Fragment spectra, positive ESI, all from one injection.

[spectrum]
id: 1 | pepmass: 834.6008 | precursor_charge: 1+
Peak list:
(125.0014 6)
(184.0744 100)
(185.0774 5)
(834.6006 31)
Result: Fragments are those of a phosphatidylcholine. Mass fits PC 40:6, C48H84NO8P, as [M+H]+. Observed at 11.8 min.
Peak formulas, by exact mass: m/z 834.6006 C48H85NO8P+ precursor; m/z 184.0744 C5H15NO4P+; m/z 125.0014 C2H6O4P+

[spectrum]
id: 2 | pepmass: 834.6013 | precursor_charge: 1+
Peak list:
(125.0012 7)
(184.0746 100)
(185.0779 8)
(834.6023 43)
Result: PC 40:6, C48H84NO8P, [M+H]+; phosphatidylcholine by its class-specific fragments. Observed at 11.8 min.
Peak formulas, by exact mass: m/z 834.6023 C48H85NO8P+ precursor; m/z 184.0746 C5H15NO4P+; m/z 125.0012 C2H6O4P+

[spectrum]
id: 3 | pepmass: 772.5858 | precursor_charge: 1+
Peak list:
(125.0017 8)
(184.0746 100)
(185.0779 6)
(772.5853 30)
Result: Ion formula C43H83NO8P+; adduct and structure open. (p = 1.00). Observed at 11.8 min.
Peak formulas, by exact mass: m/z 772.5853 C43H83NO8P+ precursor; m/z 184.0746 C5H15NO4P+

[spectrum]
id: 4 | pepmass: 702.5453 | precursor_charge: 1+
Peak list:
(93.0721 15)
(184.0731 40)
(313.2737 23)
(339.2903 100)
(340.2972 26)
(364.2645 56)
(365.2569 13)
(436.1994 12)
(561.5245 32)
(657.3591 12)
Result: Ion formula C39H77NO7P+; adduct and structure open. (p = 0.98). Observed at 11.8 min.
Peak formulas, by exact mass: m/z 561.5245 C37H69O3+ (loss of C2H8NO4P); m/z 339.2903 C21H39O3+; m/z 184.0731 C9H12O4+•

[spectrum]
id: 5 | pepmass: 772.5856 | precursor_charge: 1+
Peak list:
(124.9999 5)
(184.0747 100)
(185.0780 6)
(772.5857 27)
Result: Ion formula C43H83NO8P+; adduct and structure open. Class: Glycerophospholipids. (p = 1.00). Observed at 11.9 min.
Peak formulas, by exact mass: m/z 772.5857 C43H83NO8P+ precursor; m/z 184.0747 C5H15NO4P+; m/z 124.9999 C2H6O4P+

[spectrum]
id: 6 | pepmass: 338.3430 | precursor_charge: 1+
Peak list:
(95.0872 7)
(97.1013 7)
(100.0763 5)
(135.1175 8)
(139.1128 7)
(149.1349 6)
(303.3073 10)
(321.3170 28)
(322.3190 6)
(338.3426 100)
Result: Likely formula C22H43NO ([M+H]+, ion C22H44NO+). (p = 0.96). Observed at 11.9 min.
Peak formulas, by exact mass: m/z 338.3426 C22H44NO+ precursor; m/z 321.3170 C22H41O+ (loss of NH3); m/z 303.3073 C22H39+ (loss of H2O + NH3); m/z 139.1128 C9H15O+ (loss of C13H29N); m/z 135.1175 C10H15+; m/z 100.0763 C5H10NO+; m/z 97.1013 C7H13+

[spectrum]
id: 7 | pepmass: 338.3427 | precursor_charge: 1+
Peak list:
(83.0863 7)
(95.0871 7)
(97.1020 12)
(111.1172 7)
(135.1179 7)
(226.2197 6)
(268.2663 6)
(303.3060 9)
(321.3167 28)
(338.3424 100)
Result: Likely formula C22H43NO ([M+H]+, ion C22H44NO+). (p = 0.96). Observed at 11.9 min.
Peak formulas, by exact mass: m/z 338.3424 C22H44NO+ precursor; m/z 321.3167 C22H41O+ (loss of NH3); m/z 303.3060 C22H39+ (loss of H2O + NH3); m/z 268.2663 C17H34NO+ (loss of C5H10); m/z 135.1179 C10H15+; m/z 111.1172 C8H15+; m/z 97.1020 C7H13+; m/z 95.0871 C7H11+; m/z 83.0863 C6H11+

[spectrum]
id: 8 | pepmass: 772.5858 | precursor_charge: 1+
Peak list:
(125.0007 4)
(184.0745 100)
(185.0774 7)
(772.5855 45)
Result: Ion formula C43H83NO8P+; adduct and structure open. Class: Glycerophospholipids. (p = 1.00). Observed at 12.0 min.
Peak formulas, by exact mass: m/z 772.5855 C43H83NO8P+ precursor; m/z 184.0745 C5H15NO4P+; m/z 125.0007 C2H6O4P+

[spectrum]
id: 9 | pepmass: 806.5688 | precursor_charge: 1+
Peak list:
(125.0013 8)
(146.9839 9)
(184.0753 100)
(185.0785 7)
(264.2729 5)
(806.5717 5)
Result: Likely formula C46H80NO8P ([M+H]+, ion C46H81NO8P+). (p = 0.90). Observed at 12.0 min.
Peak formulas, by exact mass: m/z 806.5717 C46H81NO8P+ precursor; m/z 184.0753 C5H15NO4P+; m/z 125.0013 C2H6O4P+

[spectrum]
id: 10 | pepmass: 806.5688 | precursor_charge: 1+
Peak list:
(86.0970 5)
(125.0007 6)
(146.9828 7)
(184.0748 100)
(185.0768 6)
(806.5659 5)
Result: Likely formula C46H80NO8P ([M+H]+, ion C46H81NO8P+). (p = 0.92). Observed at 12.1 min.
Peak formulas, by exact mass: m/z 806.5659 C46H81NO8P+ precursor; m/z 184.0748 C5H15NO4P+; m/z 125.0007 C2H6O4P+; m/z 86.0970 C5H12N+

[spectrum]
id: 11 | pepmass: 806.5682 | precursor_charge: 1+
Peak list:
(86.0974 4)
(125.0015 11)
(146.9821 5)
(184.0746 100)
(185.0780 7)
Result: [M+H]+ of PC 38:6, C46H80NO8P. (p = 0.95). Observed at 12.2 min.
Peak formulas, by exact mass: m/z 184.0746 C5H15NO4P+; m/z 125.0015 C2H6O4P+; m/z 86.0974 C5H12N+

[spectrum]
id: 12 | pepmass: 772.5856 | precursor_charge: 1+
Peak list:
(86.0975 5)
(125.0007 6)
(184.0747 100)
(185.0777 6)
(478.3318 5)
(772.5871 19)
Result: Ion formula C43H83NO8P+; adduct and structure open. (p = 1.00). Observed at 12.4 min.
Peak formulas, by exact mass: m/z 772.5871 C43H83NO8P+ precursor; m/z 478.3318 C24H49NO6P+; m/z 184.0747 C5H15NO4P+; m/z 125.0007 C2H6O4P+; m/z 86.0975 C5H12N+

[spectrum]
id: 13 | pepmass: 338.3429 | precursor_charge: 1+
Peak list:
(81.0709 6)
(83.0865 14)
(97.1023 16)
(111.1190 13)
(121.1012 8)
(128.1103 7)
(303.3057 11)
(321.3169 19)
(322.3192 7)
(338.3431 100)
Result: Likely formula C22H43NO ([M+H]+, ion C22H44NO+). (p = 0.95). Observed at 12.5 min.
Peak formulas, by exact mass: m/z 338.3431 C22H44NO+ precursor; m/z 321.3169 C22H41O+ (loss of NH3); m/z 303.3057 C22H39+ (loss of H2O + NH3); m/z 121.1012 C9H13+; m/z 97.1023 C7H13+; m/z 83.0865 C6H11+; m/z 81.0709 C6H9+

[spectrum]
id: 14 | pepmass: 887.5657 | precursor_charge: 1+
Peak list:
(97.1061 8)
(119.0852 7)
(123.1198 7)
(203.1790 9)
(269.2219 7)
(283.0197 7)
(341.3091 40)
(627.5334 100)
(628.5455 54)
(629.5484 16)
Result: Likely formula C47H83O13P ([M+H]+, ion C47H84O13P+). (p = 0.94). Observed at 13.1 min.
Peak formulas, by exact mass: m/z 628.5455 C41H72O4+•; m/z 341.3091 C21H41O3+

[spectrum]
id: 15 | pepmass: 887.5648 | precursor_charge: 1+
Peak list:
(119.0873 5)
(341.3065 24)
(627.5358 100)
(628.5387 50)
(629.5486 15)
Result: Likely formula C47H83O13P ([M+H]+, ion C47H84O13P+). (p = 0.97). Observed at 13.3 min.
Peak formulas, by exact mass: m/z 627.5358 C41H71O4+; m/z 341.3065 C21H41O3+

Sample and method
Mass spectrometer: maXis 4G
Run type: blank
Dataset: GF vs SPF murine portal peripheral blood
